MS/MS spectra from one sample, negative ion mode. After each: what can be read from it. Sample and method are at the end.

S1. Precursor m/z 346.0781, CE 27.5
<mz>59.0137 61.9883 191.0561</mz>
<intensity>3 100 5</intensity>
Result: Formula only (level 4): ion C13H16NO10-; adduct uncertain.
Peak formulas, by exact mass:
  191.0561 C7H11O6-

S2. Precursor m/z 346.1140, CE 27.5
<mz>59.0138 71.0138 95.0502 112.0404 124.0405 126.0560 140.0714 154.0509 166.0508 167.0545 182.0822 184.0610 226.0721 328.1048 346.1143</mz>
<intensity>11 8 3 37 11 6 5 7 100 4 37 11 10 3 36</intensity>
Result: C14H20NO9-; most likely C14H21NO9 as [M-H]-. No structure assigned. Estimated probability 0.98.
Peak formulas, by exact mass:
  346.1143 C14H20NO9- (precursor)
  226.0721 C10H12NO5-
  184.0610 C8H10NO4-
  182.0822 C9H12NO3-
  166.0508 C8H8NO3-
  154.0509 C7H8NO3-
  140.0714 C7H10NO2-
  126.0560 C6H8NO2-
  124.0405 C6H6NO2-
  112.0404 C5H6NO2-
  71.0138 C3H3O2-
  59.0138 C2H3O2-

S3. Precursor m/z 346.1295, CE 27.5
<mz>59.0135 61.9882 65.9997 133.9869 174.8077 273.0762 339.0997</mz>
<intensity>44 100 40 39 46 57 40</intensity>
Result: Composition C18H20NO6-; not identified further. Estimated probability 1.00.
Peak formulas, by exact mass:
  273.0762 C15H13O5-
  59.0135 C2H3O2-

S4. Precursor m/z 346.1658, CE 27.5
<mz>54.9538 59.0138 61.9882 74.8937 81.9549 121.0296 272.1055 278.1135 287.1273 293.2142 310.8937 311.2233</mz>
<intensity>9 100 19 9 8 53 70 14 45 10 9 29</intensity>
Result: Composition C19H24NO5-; not identified further. Estimated probability 0.90.
Peak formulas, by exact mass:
  272.1055 C16H16O4-•
  121.0296 C7H5O2-
  59.0138 C2H3O2-

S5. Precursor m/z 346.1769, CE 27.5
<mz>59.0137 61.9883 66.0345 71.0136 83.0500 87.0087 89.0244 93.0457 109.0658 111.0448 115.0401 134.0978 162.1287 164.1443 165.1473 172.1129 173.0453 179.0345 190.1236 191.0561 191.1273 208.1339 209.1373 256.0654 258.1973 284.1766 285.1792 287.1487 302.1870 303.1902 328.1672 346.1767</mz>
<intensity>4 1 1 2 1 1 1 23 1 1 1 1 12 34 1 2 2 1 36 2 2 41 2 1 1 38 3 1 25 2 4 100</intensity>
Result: C18H24N3O4-; most likely C18H25N3O4 as [M-H]-. No structure assigned. Estimated probability 0.75.
Peak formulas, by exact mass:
  346.1767 C18H24N3O4- (precursor)
  328.1672 C18H22N3O3-
  302.1870 C17H24N3O2-
  284.1766 C17H22N3O-
  208.1339 C12H18NO2-
  190.1236 C12H16NO-
  172.1129 C12H14N-
  164.1443 C11H18N-
  162.1287 C11H16N-
  93.0457 C5H5N2-
  71.0136 C3H3O2-
  59.0137 C2H3O2-

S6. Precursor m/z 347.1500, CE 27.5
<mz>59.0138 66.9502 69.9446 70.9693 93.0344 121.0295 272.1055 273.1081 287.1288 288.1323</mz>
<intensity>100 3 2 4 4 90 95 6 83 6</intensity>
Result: Composition C19H23O6-; not identified further. Estimated probability 0.98.
Peak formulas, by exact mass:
  287.1288 C17H19O4-
  272.1055 C16H16O4-•
  121.0295 C7H5O2-
  59.0138 C2H3O2-

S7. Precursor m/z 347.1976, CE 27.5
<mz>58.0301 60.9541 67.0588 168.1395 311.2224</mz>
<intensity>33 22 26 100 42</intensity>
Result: Composition C19H27N2O4-; not identified further. Estimated probability 0.98.
Peak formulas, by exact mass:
  168.1395 C10H18NO-
  58.0301 C2H4NO-

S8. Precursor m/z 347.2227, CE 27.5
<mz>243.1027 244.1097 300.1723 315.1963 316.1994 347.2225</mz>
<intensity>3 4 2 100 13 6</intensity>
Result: C21H31O4-; most likely C21H32O4 as [M-H]-. No structure assigned. Class: Prenol lipids. Estimated probability 0.99.
Ranked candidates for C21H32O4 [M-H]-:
  Taxodistine a, COC1c2cc(C(C)C)c(O)c(O)c2C2(C)CCCC(C)(C)C2C1O, p=19%
  other, p=81%
Peak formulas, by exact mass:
  347.2225 C21H31O4- (precursor)
  315.1963 C20H27O3-

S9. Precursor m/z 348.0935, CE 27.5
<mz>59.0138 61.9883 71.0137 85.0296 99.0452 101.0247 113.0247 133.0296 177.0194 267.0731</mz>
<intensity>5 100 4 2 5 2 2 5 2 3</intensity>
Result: Best ion formula, uncertain: C13H18NO10-. Estimated probability 0.64.
Peak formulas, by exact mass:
  133.0296 C8H5O2-
  99.0452 C5H7O2-
  59.0138 C2H3O2-

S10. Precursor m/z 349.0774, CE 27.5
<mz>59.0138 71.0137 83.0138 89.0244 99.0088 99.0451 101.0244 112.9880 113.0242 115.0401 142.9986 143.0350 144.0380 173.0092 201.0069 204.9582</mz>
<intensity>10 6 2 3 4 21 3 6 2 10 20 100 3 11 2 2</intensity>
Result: C13H17O11-; most likely C13H18O11 as [M-H]-. No structure assigned. Estimated probability 0.70.
Peak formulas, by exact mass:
  173.0092 C6H5O6-
  143.0350 C6H7O4-
  142.9986 C5H3O5-
  115.0401 C5H7O3-
  112.9880 C4HO4-
  99.0451 C5H7O2-
  99.0088 C4H3O3-
  71.0137 C3H3O2-
  59.0138 C2H3O2-

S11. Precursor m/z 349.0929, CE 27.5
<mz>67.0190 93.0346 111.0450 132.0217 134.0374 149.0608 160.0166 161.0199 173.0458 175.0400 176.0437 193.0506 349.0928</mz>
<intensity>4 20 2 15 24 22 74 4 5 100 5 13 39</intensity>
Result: C17H17O8-; most likely C17H18O8 as [M-H]-. No structure assigned. Class: Cinnamic acids and derivatives. Estimated probability 0.98.
Peak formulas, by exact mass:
  349.0928 C17H17O8- (precursor)
  193.0506 C10H9O4-
  175.0400 C10H7O3-
  173.0458 C7H9O5-
  149.0608 C9H9O2-
  134.0374 C8H6O2-•
  93.0346 C6H5O-
  67.0190 C4H3O-

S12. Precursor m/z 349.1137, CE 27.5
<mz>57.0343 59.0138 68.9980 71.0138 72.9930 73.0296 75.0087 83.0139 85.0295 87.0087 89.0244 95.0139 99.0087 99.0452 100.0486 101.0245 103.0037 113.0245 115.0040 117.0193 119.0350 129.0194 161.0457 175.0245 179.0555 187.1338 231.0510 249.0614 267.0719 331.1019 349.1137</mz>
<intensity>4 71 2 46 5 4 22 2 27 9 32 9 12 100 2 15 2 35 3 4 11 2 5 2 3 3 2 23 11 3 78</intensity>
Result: Composition C14H21O10-; not identified further. Estimated probability 1.00.
Peak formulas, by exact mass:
  349.1137 C14H21O10- (precursor)
  267.0719 C9H15O9-
  249.0614 C9H13O8-
  161.0457 C6H9O5-
  119.0350 C4H7O4-
  117.0193 C4H5O4-
  113.0245 C5H5O3-
  101.0245 C4H5O3-
  99.0452 C5H7O2-
  99.0087 C4H3O3-
  95.0139 C5H3O2-
  89.0244 C3H5O3-
  87.0087 C3H3O3-
  85.0295 C4H5O2-
  75.0087 C2H3O3-
  73.0296 C3H5O2-
  72.9930 C2HO3-
  71.0138 C3H3O2-
  59.0138 C2H3O2-
  57.0343 C3H5O-

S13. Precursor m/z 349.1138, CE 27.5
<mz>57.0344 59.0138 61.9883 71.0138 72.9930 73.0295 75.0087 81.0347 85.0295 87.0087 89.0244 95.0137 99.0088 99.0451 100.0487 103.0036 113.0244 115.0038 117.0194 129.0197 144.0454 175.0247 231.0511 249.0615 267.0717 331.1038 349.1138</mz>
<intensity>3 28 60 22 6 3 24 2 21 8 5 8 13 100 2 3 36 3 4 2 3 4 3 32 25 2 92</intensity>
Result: Composition C14H21O10-; not identified further. Estimated probability 1.00.
Peak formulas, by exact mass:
  349.1138 C14H21O10- (precursor)
  267.0717 C9H15O9-
  249.0615 C9H13O8-
  113.0244 C5H5O3-
  99.0451 C5H7O2-
  99.0088 C4H3O3-
  95.0137 C5H3O2-
  89.0244 C3H5O3-
  87.0087 C3H3O3-
  85.0295 C4H5O2-
  75.0087 C2H3O3-
  72.9930 C2HO3-
  71.0138 C3H3O2-
  59.0138 C2H3O2-

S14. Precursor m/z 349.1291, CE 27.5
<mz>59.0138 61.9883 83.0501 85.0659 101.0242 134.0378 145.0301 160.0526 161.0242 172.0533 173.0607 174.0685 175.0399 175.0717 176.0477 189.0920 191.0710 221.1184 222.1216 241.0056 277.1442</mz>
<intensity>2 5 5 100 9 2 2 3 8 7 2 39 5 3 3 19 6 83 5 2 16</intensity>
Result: Best ion formula, uncertain: C18H21O7-. Estimated probability 0.85.
Peak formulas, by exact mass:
  277.1442 C16H21O4-
  221.1184 C13H17O3-
  191.0710 C11H11O3-
  189.0920 C12H13O2-
  175.0399 C10H7O3-
  174.0685 C11H10O2-•
  161.0242 C9H5O3-
  101.0242 C4H5O3-
  85.0659 C5H9O-
  83.0501 C5H7O-

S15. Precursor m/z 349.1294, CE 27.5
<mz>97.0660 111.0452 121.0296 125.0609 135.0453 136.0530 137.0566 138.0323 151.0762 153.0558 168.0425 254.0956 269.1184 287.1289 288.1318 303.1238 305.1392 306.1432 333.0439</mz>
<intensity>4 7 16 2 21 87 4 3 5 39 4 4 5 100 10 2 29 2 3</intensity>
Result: C18H21O7-; most likely C18H22O7 as [M-H]-. No structure assigned. Estimated probability 0.99.
Peak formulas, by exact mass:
  305.1392 C17H21O5-
  287.1289 C17H19O4-
  269.1184 C17H17O3-
  153.0558 C8H9O3-
  151.0762 C9H11O2-
  136.0530 C8H8O2-•
  135.0453 C8H7O2-
  121.0296 C7H5O2-
  111.0452 C6H7O2-

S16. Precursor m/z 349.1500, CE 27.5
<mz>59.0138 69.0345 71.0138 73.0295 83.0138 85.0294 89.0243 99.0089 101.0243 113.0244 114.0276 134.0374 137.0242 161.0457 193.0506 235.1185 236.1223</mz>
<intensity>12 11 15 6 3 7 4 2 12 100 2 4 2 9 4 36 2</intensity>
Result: Composition C15H25O9-; not identified further. Estimated probability 0.99.
Peak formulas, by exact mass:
  235.1185 C10H19O6-
  161.0457 C6H9O5-
  113.0244 C5H5O3-
  101.0243 C4H5O3-
  85.0294 C4H5O2-
  73.0295 C3H5O2-
  71.0138 C3H3O2-
  69.0345 C4H5O-
  59.0138 C2H3O2-

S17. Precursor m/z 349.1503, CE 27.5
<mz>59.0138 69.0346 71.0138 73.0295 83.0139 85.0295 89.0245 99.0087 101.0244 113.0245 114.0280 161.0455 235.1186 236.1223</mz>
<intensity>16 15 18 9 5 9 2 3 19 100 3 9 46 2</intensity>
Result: Composition C15H25O9-; not identified further. Estimated probability 0.99.
Peak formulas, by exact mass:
  235.1186 C10H19O6-
  161.0455 C6H9O5-
  113.0245 C5H5O3-
  101.0244 C4H5O3-
  85.0295 C4H5O2-
  83.0139 C4H3O2-
  73.0295 C3H5O2-
  71.0138 C3H3O2-
  69.0346 C4H5O-
  59.0138 C2H3O2-

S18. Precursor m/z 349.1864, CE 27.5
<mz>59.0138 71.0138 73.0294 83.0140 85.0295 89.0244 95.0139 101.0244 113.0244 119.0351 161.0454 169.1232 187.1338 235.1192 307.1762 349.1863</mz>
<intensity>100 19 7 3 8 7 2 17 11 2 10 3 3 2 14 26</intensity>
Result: Composition C16H29O8-; not identified further. Class: Fatty Acyls. Estimated probability 1.00.
Peak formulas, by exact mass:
  349.1863 C16H29O8- (precursor)
  307.1762 C14H27O7-
  161.0454 C6H9O5-
  113.0244 C5H5O3-
  101.0244 C4H5O3-
  89.0244 C3H5O3-
  85.0295 C4H5O2-
  73.0294 C3H5O2-
  71.0138 C3H3O2-
  59.0138 C2H3O2-

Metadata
Source given for the study: Stemona japonica
MS platform: Q Exactive
Study: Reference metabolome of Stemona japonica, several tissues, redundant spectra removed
